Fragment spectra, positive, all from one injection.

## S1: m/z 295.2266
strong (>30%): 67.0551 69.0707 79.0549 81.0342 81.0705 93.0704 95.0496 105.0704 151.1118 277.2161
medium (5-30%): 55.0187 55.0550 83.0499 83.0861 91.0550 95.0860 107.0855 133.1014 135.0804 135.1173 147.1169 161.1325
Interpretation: Composition C18H31O3+; not identified further. Energy setting: 27.5.
Peak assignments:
- 277.2161 C18H29O2+ (loss of H2O)
- 161.1325 C12H17+
- 151.1118 C10H15O+
- 147.1169 C11H15+
- 135.1173 C10H15+
- 135.0804 C9H11O+
- 133.1014 C10H13+
- 107.0855 C8H11+
- 105.0704 C8H9+
- 95.0860 C7H11+
- 95.0496 C6H7O+
- 93.0704 C7H9+
- 91.0550 C7H7+
- 83.0861 C6H11+
- 83.0499 C5H7O+
- 81.0705 C6H9+
- 81.0342 C5H5O+
- 79.0549 C6H7+
- 69.0707 C5H9+
- 67.0551 C5H7+
- 55.0550 C4H7+
- 55.0187 C3H3O+

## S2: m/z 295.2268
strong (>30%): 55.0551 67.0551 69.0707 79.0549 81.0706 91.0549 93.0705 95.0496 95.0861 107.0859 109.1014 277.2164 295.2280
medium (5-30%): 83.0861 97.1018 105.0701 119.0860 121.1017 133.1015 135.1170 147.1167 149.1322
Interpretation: Composition C18H31O3+; not identified further. Energy setting: 27.5.
Peak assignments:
- 295.2280 C18H31O3+ (precursor)
- 277.2164 C18H29O2+ (loss of H2O)
- 149.1322 C11H17+
- 147.1167 C11H15+
- 135.1170 C10H15+
- 133.1015 C10H13+
- 121.1017 C9H13+
- 119.0860 C9H11+
- 109.1014 C8H13+
- 107.0859 C8H11+
- 105.0701 C8H9+
- 97.1018 C7H13+
- 95.0861 C7H11+
- 95.0496 C6H7O+
- 93.0705 C7H9+
- 91.0549 C7H7+
- 83.0861 C6H11+
- 81.0706 C6H9+
- 79.0549 C6H7+
- 69.0707 C5H9+
- 67.0551 C5H7+
- 55.0551 C4H7+

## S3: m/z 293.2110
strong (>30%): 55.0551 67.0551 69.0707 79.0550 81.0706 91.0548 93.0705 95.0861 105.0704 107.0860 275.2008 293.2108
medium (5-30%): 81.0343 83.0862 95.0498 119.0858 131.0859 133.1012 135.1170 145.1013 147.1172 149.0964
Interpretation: Composition C18H29O3+; not identified further. Likely class: Fatty Acyls. Energy setting: 27.5.
Peak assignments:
- 293.2108 C18H29O3+ (precursor)
- 275.2008 C18H27O2+ (loss of H2O)
- 149.0964 C10H13O+
- 147.1172 C11H15+
- 145.1013 C11H13+
- 135.1170 C10H15+
- 133.1012 C10H13+
- 131.0859 C10H11+
- 119.0858 C9H11+
- 107.0860 C8H11+
- 105.0704 C8H9+
- 95.0861 C7H11+
- 95.0498 C6H7O+
- 93.0705 C7H9+
- 91.0548 C7H7+
- 83.0862 C6H11+
- 81.0706 C6H9+
- 81.0343 C5H5O+
- 79.0550 C6H7+
- 69.0707 C5H9+
- 67.0551 C5H7+
- 55.0551 C4H7+

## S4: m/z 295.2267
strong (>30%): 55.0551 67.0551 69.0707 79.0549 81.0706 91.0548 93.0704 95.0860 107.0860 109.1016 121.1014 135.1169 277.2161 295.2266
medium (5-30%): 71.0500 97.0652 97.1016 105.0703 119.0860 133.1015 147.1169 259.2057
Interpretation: Composition C18H31O3+; not identified further. Energy setting: 27.5.
Peak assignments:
- 295.2266 C18H31O3+ (precursor)
- 277.2161 C18H29O2+ (loss of H2O)
- 259.2057 C18H27O+ (loss of 2 H2O)
- 147.1169 C11H15+
- 135.1169 C10H15+
- 133.1015 C10H13+
- 121.1014 C9H13+
- 119.0860 C9H11+
- 109.1016 C8H13+
- 107.0860 C8H11+
- 105.0703 C8H9+
- 97.1016 C7H13+
- 97.0652 C6H9O+
- 95.0860 C7H11+
- 93.0704 C7H9+
- 91.0548 C7H7+
- 81.0706 C6H9+
- 79.0549 C6H7+
- 71.0500 C4H7O+
- 69.0707 C5H9+
- 67.0551 C5H7+
- 55.0551 C4H7+

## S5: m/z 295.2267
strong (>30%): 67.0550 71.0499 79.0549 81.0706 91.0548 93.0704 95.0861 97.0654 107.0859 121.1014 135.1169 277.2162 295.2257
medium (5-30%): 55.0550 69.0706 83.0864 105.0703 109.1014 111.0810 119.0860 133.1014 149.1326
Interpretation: Composition C18H31O3+; not identified further. Energy setting: 27.5.
Peak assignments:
- 295.2257 C18H31O3+ (precursor)
- 277.2162 C18H29O2+ (loss of H2O)
- 149.1326 C11H17+
- 135.1169 C10H15+
- 133.1014 C10H13+
- 121.1014 C9H13+
- 119.0860 C9H11+
- 111.0810 C7H11O+
- 109.1014 C8H13+
- 107.0859 C8H11+
- 105.0703 C8H9+
- 97.0654 C6H9O+
- 95.0861 C7H11+
- 93.0704 C7H9+
- 91.0548 C7H7+
- 83.0864 C6H11+
- 81.0706 C6H9+
- 79.0549 C6H7+
- 71.0499 C4H7O+
- 69.0706 C5H9+
- 67.0550 C5H7+
- 55.0550 C4H7+

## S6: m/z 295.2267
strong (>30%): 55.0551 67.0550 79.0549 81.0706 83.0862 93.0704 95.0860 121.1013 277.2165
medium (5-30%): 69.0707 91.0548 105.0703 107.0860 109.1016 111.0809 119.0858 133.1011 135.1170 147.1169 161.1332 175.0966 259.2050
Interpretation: Composition C18H31O3+; not identified further. Energy setting: 27.5.
Peak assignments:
- 277.2165 C18H29O2+ (loss of H2O)
- 161.1332 C12H17+
- 147.1169 C11H15+
- 135.1170 C10H15+
- 133.1011 C10H13+
- 121.1013 C9H13+
- 119.0858 C9H11+
- 111.0809 C7H11O+
- 109.1016 C8H13+
- 107.0860 C8H11+
- 105.0703 C8H9+
- 95.0860 C7H11+
- 93.0704 C7H9+
- 91.0548 C7H7+
- 83.0862 C6H11+
- 81.0706 C6H9+
- 79.0549 C6H7+
- 69.0707 C5H9+
- 67.0550 C5H7+
- 55.0551 C4H7+

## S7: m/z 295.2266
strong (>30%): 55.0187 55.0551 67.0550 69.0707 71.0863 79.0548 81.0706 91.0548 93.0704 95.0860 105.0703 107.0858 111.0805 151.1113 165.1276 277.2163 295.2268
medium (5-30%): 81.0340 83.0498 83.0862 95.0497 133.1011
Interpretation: Composition C18H31O3+; not identified further. Energy setting: 27.5.
Peak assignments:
- 295.2268 C18H31O3+ (precursor)
- 277.2163 C18H29O2+ (loss of H2O)
- 165.1276 C11H17O+
- 151.1113 C10H15O+
- 133.1011 C10H13+
- 111.0805 C7H11O+
- 107.0858 C8H11+
- 105.0703 C8H9+
- 95.0860 C7H11+
- 95.0497 C6H7O+
- 93.0704 C7H9+
- 91.0548 C7H7+
- 83.0862 C6H11+
- 83.0498 C5H7O+
- 81.0706 C6H9+
- 81.0340 C5H5O+
- 79.0548 C6H7+
- 71.0863 C5H11+
- 69.0707 C5H9+
- 67.0550 C5H7+
- 55.0551 C4H7+
- 55.0187 C3H3O+

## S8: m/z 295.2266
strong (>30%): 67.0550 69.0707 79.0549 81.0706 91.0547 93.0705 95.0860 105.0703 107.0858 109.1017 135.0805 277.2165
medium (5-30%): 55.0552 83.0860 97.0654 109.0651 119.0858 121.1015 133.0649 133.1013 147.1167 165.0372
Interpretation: Composition C18H31O3+; not identified further. Energy setting: 27.5.
Peak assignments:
- 277.2165 C18H29O2+ (loss of H2O)
- 147.1167 C11H15+
- 135.0805 C9H11O+
- 133.1013 C10H13+
- 133.0649 C9H9O+
- 121.1015 C9H13+
- 119.0858 C9H11+
- 109.1017 C8H13+
- 109.0651 C7H9O+
- 107.0858 C8H11+
- 105.0703 C8H9+
- 97.0654 C6H9O+
- 95.0860 C7H11+
- 93.0705 C7H9+
- 91.0547 C7H7+
- 83.0860 C6H11+
- 81.0706 C6H9+
- 79.0549 C6H7+
- 69.0707 C5H9+
- 67.0550 C5H7+
- 55.0552 C4H7+

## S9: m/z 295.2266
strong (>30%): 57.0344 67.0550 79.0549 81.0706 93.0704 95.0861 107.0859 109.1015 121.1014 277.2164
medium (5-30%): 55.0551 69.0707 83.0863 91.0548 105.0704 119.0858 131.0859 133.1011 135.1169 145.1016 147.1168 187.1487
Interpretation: Composition C18H31O3+; not identified further. Energy setting: 27.5.
Peak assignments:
- 277.2164 C18H29O2+ (loss of H2O)
- 147.1168 C11H15+
- 145.1016 C11H13+
- 135.1169 C10H15+
- 133.1011 C10H13+
- 131.0859 C10H11+
- 121.1014 C9H13+
- 119.0858 C9H11+
- 109.1015 C8H13+
- 107.0859 C8H11+
- 105.0704 C8H9+
- 95.0861 C7H11+
- 93.0704 C7H9+
- 91.0548 C7H7+
- 83.0863 C6H11+
- 81.0706 C6H9+
- 79.0549 C6H7+
- 69.0707 C5H9+
- 67.0550 C5H7+
- 57.0344 C3H5O+
- 55.0551 C4H7+

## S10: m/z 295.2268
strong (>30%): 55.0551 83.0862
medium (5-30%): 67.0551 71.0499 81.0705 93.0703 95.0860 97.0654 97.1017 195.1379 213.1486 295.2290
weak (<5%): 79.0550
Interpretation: Composition C18H31O3+; not identified further. Energy setting: 27.5.
Peak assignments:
- 295.2290 C18H31O3+ (precursor)
- 213.1486 C12H21O3+ (loss of C6H10)
- 195.1379 C12H19O2+
- 97.1017 C7H13+
- 97.0654 C6H9O+
- 95.0860 C7H11+
- 93.0703 C7H9+
- 83.0862 C6H11+
- 81.0705 C6H9+
- 79.0550 C6H7+
- 71.0499 C4H7O+
- 67.0551 C5H7+
- 55.0551 C4H7+

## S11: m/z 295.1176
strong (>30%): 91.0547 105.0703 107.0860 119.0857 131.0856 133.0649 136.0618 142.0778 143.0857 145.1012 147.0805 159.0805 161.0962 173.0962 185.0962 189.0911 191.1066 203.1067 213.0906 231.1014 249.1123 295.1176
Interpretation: Likely formula C15H18O6 ([M+H]+, ion C15H19O6+). Energy setting: 27.5.
Peak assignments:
- 295.1176 C15H19O6+ (precursor)
- 249.1123 C14H17O4+ (loss of CH2O2)
- 231.1014 C14H15O3+ (loss of CH2O2 + H2O)
- 213.0906 C14H13O2+ (loss of CH6O4)
- 203.1067 C13H15O2+ (loss of C2H4O4)
- 191.1066 C12H15O2+
- 189.0911 C12H13O2+
- 185.0962 C13H13O+
- 173.0962 C12H13O+
- 161.0962 C11H13O+
- 159.0805 C11H11O+
- 147.0805 C10H11O+
- 145.1012 C11H13+
- 143.0857 C11H11+
- 142.0778 C11H10+•
- 133.0649 C9H9O+
- 131.0856 C10H11+
- 119.0857 C9H11+
- 107.0860 C8H11+
- 105.0703 C8H9+
- 91.0547 C7H7+
Structure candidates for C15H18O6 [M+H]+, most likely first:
- Tutin, C=C(C)C1C2OC(=O)C1C1(O)C3OC3C3(CO3)C1(C)C2O (0.48)
- Pentalenolactone O, CC1=CC23C(COC(=O)C2(O)CO)C(C(=O)O)=CC3C1C (0.19)
- Corianin, C=C(C)C1C2OC(=O)C1C1(O)C3OC3C3(O)COC2C31C (0.09)
- C=C1CC(O)C2C(OC(=O)C2(O)CO)C2C(=C)C(=O)CC12 (0.04)
- CC1CC2OC(=O)C3(CO3)C2C(O)C2(C)C(=O)C3OC3C12 (0.04)
- other (0.16)

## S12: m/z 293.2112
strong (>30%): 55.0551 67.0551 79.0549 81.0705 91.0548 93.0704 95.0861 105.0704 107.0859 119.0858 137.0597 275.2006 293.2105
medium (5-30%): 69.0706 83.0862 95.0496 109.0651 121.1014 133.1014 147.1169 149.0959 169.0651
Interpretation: Composition C18H29O3+; not identified further. Energy setting: 27.5.
Peak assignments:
- 293.2105 C18H29O3+ (precursor)
- 275.2006 C18H27O2+ (loss of H2O)
- 149.0959 C10H13O+
- 147.1169 C11H15+
- 137.0597 C8H9O2+
- 133.1014 C10H13+
- 121.1014 C9H13+
- 119.0858 C9H11+
- 109.0651 C7H9O+
- 107.0859 C8H11+
- 105.0704 C8H9+
- 95.0861 C7H11+
- 95.0496 C6H7O+
- 93.0704 C7H9+
- 91.0548 C7H7+
- 83.0862 C6H11+
- 81.0705 C6H9+
- 79.0549 C6H7+
- 69.0706 C5H9+
- 67.0551 C5H7+
- 55.0551 C4H7+

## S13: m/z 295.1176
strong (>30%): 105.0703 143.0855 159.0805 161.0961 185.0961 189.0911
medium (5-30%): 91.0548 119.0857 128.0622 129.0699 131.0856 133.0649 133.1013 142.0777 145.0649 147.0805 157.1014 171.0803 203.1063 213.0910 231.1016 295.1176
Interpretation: Likely formula C15H18O6 ([M+H]+, ion C15H19O6+). Energy setting: 27.5.
Peak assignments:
- 295.1176 C15H19O6+ (precursor)
- 231.1016 C14H15O3+ (loss of CH2O2 + H2O)
- 213.0910 C14H13O2+ (loss of CH6O4)
- 203.1063 C13H15O2+ (loss of C2H4O4)
- 189.0911 C12H13O2+
- 185.0961 C13H13O+
- 171.0803 C12H11O+
- 161.0961 C11H13O+
- 159.0805 C11H11O+
- 157.1014 C12H13+
- 147.0805 C10H11O+
- 145.0649 C10H9O+
- 143.0855 C11H11+
- 142.0777 C11H10+•
- 133.1013 C10H13+
- 133.0649 C9H9O+
- 131.0856 C10H11+
- 129.0699 C10H9+
- 128.0622 C10H8+•
- 119.0857 C9H11+
- 105.0703 C8H9+
- 91.0548 C7H7+

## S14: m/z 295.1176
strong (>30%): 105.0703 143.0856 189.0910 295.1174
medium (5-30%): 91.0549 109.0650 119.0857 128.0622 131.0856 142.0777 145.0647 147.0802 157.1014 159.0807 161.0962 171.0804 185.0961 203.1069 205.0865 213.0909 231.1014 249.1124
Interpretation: Likely formula C15H18O6 ([M+H]+, ion C15H19O6+). Energy setting: 27.5.
Peak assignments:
- 295.1174 C15H19O6+ (precursor)
- 249.1124 C14H17O4+ (loss of CH2O2)
- 231.1014 C14H15O3+ (loss of CH2O2 + H2O)
- 213.0909 C14H13O2+ (loss of CH6O4)
- 205.0865 C12H13O3+ (loss of C3H6O3)
- 203.1069 C13H15O2+ (loss of C2H4O4)
- 189.0910 C12H13O2+
- 185.0961 C13H13O+
- 171.0804 C12H11O+
- 161.0962 C11H13O+
- 159.0807 C11H11O+
- 157.1014 C12H13+
- 147.0802 C10H11O+
- 145.0647 C10H9O+
- 143.0856 C11H11+
- 142.0777 C11H10+•
- 131.0856 C10H11+
- 128.0622 C10H8+•
- 119.0857 C9H11+
- 109.0650 C7H9O+
- 105.0703 C8H9+
- 91.0549 C7H7+

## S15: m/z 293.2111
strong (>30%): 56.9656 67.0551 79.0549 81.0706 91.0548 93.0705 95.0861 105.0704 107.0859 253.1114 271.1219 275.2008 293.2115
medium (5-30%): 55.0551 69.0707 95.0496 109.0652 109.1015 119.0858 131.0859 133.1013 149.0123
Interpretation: Composition C18H29O3+; not identified further. Likely class: Fatty Acyls. Energy setting: 27.5.
Peak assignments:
- 293.2115 C18H29O3+ (precursor)
- 275.2008 C18H27O2+ (loss of H2O)
- 133.1013 C10H13+
- 131.0859 C10H11+
- 119.0858 C9H11+
- 109.1015 C8H13+
- 109.0652 C7H9O+
- 107.0859 C8H11+
- 105.0704 C8H9+
- 95.0861 C7H11+
- 95.0496 C6H7O+
- 93.0705 C7H9+
- 91.0548 C7H7+
- 81.0706 C6H9+
- 79.0549 C6H7+
- 69.0707 C5H9+
- 67.0551 C5H7+
- 55.0551 C4H7+

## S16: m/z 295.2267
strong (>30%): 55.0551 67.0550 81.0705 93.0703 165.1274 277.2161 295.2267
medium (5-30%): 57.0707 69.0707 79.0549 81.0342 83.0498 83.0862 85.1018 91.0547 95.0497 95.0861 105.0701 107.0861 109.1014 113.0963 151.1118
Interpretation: Composition C18H31O3+; not identified further. Energy setting: 27.5.
Peak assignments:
- 295.2267 C18H31O3+ (precursor)
- 277.2161 C18H29O2+ (loss of H2O)
- 165.1274 C11H17O+
- 151.1118 C10H15O+
- 113.0963 C7H13O+
- 109.1014 C8H13+
- 107.0861 C8H11+
- 105.0701 C8H9+
- 95.0861 C7H11+
- 95.0497 C6H7O+
- 93.0703 C7H9+
- 91.0547 C7H7+
- 85.1018 C6H13+
- 83.0862 C6H11+
- 83.0498 C5H7O+
- 81.0705 C6H9+
- 81.0342 C5H5O+
- 79.0549 C6H7+
- 69.0707 C5H9+
- 67.0550 C5H7+
- 57.0707 C4H9+
- 55.0551 C4H7+

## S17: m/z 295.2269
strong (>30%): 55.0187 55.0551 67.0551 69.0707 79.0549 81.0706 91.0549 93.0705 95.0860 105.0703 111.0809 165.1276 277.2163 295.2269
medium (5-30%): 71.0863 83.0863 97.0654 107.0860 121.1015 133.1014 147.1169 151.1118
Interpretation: Composition C18H31O3+; not identified further. Energy setting: 27.5.
Peak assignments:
- 295.2269 C18H31O3+ (precursor)
- 277.2163 C18H29O2+ (loss of H2O)
- 165.1276 C11H17O+
- 151.1118 C10H15O+
- 147.1169 C11H15+
- 133.1014 C10H13+
- 121.1015 C9H13+
- 111.0809 C7H11O+
- 107.0860 C8H11+
- 105.0703 C8H9+
- 97.0654 C6H9O+
- 95.0860 C7H11+
- 93.0705 C7H9+
- 91.0549 C7H7+
- 83.0863 C6H11+
- 81.0706 C6H9+
- 79.0549 C6H7+
- 71.0863 C5H11+
- 69.0707 C5H9+
- 67.0551 C5H7+
- 55.0551 C4H7+
- 55.0187 C3H3O+

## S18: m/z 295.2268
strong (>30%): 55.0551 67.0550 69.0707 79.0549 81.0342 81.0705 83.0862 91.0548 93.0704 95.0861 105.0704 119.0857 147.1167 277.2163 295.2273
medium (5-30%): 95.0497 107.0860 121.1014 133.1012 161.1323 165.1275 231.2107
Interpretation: Composition C18H31O3+; not identified further. Energy setting: 27.5.
Peak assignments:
- 295.2273 C18H31O3+ (precursor)
- 277.2163 C18H29O2+ (loss of H2O)
- 231.2107 C17H27+ (loss of CH2O2 + H2O)
- 165.1275 C11H17O+
- 161.1323 C12H17+
- 147.1167 C11H15+
- 133.1012 C10H13+
- 121.1014 C9H13+
- 119.0857 C9H11+
- 107.0860 C8H11+
- 105.0704 C8H9+
- 95.0861 C7H11+
- 95.0497 C6H7O+
- 93.0704 C7H9+
- 91.0548 C7H7+
- 83.0862 C6H11+
- 81.0705 C6H9+
- 81.0342 C5H5O+
- 79.0549 C6H7+
- 69.0707 C5H9+
- 67.0550 C5H7+
- 55.0551 C4H7+

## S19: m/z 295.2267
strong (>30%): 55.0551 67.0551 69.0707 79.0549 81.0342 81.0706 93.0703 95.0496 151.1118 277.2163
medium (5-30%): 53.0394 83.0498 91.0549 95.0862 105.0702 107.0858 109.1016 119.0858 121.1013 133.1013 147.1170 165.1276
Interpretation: Composition C18H31O3+; not identified further. Energy setting: 27.5.
Peak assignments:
- 277.2163 C18H29O2+ (loss of H2O)
- 165.1276 C11H17O+
- 151.1118 C10H15O+
- 147.1170 C11H15+
- 133.1013 C10H13+
- 121.1013 C9H13+
- 119.0858 C9H11+
- 109.1016 C8H13+
- 107.0858 C8H11+
- 105.0702 C8H9+
- 95.0862 C7H11+
- 95.0496 C6H7O+
- 93.0703 C7H9+
- 91.0549 C7H7+
- 83.0498 C5H7O+
- 81.0706 C6H9+
- 81.0342 C5H5O+
- 79.0549 C6H7+
- 69.0707 C5H9+
- 67.0551 C5H7+
- 55.0551 C4H7+
- 53.0394 C4H5+

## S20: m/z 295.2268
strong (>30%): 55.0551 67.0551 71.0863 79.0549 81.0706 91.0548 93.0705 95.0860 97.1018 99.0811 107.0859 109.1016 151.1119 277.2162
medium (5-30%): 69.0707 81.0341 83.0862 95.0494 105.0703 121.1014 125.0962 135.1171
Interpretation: Composition C18H31O3+; not identified further. Energy setting: 27.5.
Peak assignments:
- 277.2162 C18H29O2+ (loss of H2O)
- 151.1119 C10H15O+
- 135.1171 C10H15+
- 125.0962 C8H13O+
- 121.1014 C9H13+
- 109.1016 C8H13+
- 107.0859 C8H11+
- 105.0703 C8H9+
- 99.0811 C6H11O+
- 97.1018 C7H13+
- 95.0860 C7H11+
- 95.0494 C6H7O+
- 93.0705 C7H9+
- 91.0548 C7H7+
- 83.0862 C6H11+
- 81.0706 C6H9+
- 81.0341 C5H5O+
- 79.0549 C6H7+
- 71.0863 C5H11+
- 69.0707 C5H9+
- 67.0551 C5H7+
- 55.0551 C4H7+

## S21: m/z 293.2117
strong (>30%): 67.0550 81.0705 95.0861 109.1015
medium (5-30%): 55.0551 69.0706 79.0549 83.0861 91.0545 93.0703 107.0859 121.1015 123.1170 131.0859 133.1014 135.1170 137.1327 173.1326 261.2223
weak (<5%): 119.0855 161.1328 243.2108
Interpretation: Composition C18H29O3+; not identified further. Energy setting: 27.5.
Peak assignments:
- 173.1326 C13H17+
- 161.1328 C12H17+
- 137.1327 C10H17+
- 135.1170 C10H15+
- 133.1014 C10H13+
- 131.0859 C10H11+
- 123.1170 C9H15+
- 121.1015 C9H13+
- 119.0855 C9H11+
- 109.1015 C8H13+
- 107.0859 C8H11+
- 95.0861 C7H11+
- 93.0703 C7H9+
- 91.0545 C7H7+
- 83.0861 C6H11+
- 81.0705 C6H9+
- 79.0549 C6H7+
- 69.0706 C5H9+
- 67.0550 C5H7+
- 55.0551 C4H7+

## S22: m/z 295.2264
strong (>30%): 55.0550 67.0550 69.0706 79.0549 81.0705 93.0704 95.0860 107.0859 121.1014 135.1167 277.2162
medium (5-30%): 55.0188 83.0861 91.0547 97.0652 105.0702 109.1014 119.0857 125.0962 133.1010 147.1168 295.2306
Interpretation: Composition C18H31O3+; not identified further. Energy setting: 27.5.
Peak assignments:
- 295.2306 C18H31O3+ (precursor)
- 277.2162 C18H29O2+ (loss of H2O)
- 147.1168 C11H15+
- 135.1167 C10H15+
- 133.1010 C10H13+
- 125.0962 C8H13O+
- 121.1014 C9H13+
- 119.0857 C9H11+
- 109.1014 C8H13+
- 107.0859 C8H11+
- 105.0702 C8H9+
- 97.0652 C6H9O+
- 95.0860 C7H11+
- 93.0704 C7H9+
- 91.0547 C7H7+
- 83.0861 C6H11+
- 81.0705 C6H9+
- 79.0549 C6H7+
- 69.0706 C5H9+
- 67.0550 C5H7+
- 55.0550 C4H7+
- 55.0188 C3H3O+

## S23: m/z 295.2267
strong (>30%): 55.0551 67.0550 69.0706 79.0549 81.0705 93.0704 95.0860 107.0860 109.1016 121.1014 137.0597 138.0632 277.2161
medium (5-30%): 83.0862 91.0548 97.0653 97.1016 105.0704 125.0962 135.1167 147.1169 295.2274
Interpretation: Composition C18H31O3+; not identified further. Energy setting: 27.5.
Peak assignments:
- 295.2274 C18H31O3+ (precursor)
- 277.2161 C18H29O2+ (loss of H2O)
- 147.1169 C11H15+
- 137.0597 C8H9O2+
- 135.1167 C10H15+
- 125.0962 C8H13O+
- 121.1014 C9H13+
- 109.1016 C8H13+
- 107.0860 C8H11+
- 105.0704 C8H9+
- 97.1016 C7H13+
- 97.0653 C6H9O+
- 95.0860 C7H11+
- 93.0704 C7H9+
- 91.0548 C7H7+
- 83.0862 C6H11+
- 81.0705 C6H9+
- 79.0549 C6H7+
- 69.0706 C5H9+
- 67.0550 C5H7+
- 55.0551 C4H7+

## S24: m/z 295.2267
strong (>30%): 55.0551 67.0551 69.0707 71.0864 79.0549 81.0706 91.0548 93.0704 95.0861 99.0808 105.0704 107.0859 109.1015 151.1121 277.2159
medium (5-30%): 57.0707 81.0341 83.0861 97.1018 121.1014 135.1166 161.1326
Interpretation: Composition C18H31O3+; not identified further. Energy setting: 27.5.
Peak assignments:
- 277.2159 C18H29O2+ (loss of H2O)
- 161.1326 C12H17+
- 151.1121 C10H15O+
- 135.1166 C10H15+
- 121.1014 C9H13+
- 109.1015 C8H13+
- 107.0859 C8H11+
- 105.0704 C8H9+
- 99.0808 C6H11O+
- 97.1018 C7H13+
- 95.0861 C7H11+
- 93.0704 C7H9+
- 91.0548 C7H7+
- 83.0861 C6H11+
- 81.0706 C6H9+
- 81.0341 C5H5O+
- 79.0549 C6H7+
- 71.0864 C5H11+
- 69.0707 C5H9+
- 67.0551 C5H7+
- 57.0707 C4H9+
- 55.0551 C4H7+

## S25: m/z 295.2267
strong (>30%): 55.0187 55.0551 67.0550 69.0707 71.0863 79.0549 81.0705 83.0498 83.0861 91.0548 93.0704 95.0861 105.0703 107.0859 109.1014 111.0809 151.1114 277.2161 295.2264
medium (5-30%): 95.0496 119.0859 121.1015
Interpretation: Composition C18H31O3+; not identified further. Energy setting: 27.5.
Peak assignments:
- 295.2264 C18H31O3+ (precursor)
- 277.2161 C18H29O2+ (loss of H2O)
- 151.1114 C10H15O+
- 121.1015 C9H13+
- 119.0859 C9H11+
- 111.0809 C7H11O+
- 109.1014 C8H13+
- 107.0859 C8H11+
- 105.0703 C8H9+
- 95.0861 C7H11+
- 95.0496 C6H7O+
- 93.0704 C7H9+
- 91.0548 C7H7+
- 83.0861 C6H11+
- 83.0498 C5H7O+
- 81.0705 C6H9+
- 79.0549 C6H7+
- 71.0863 C5H11+
- 69.0707 C5H9+
- 67.0550 C5H7+
- 55.0551 C4H7+
- 55.0187 C3H3O+

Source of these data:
Organism listed for the study: Taraxacum mongolicum
Mass spectrometer: Q Exactive
Data set: Reference metabolome of Taraxacum mongolicum, several tissues, redundant spectra removed
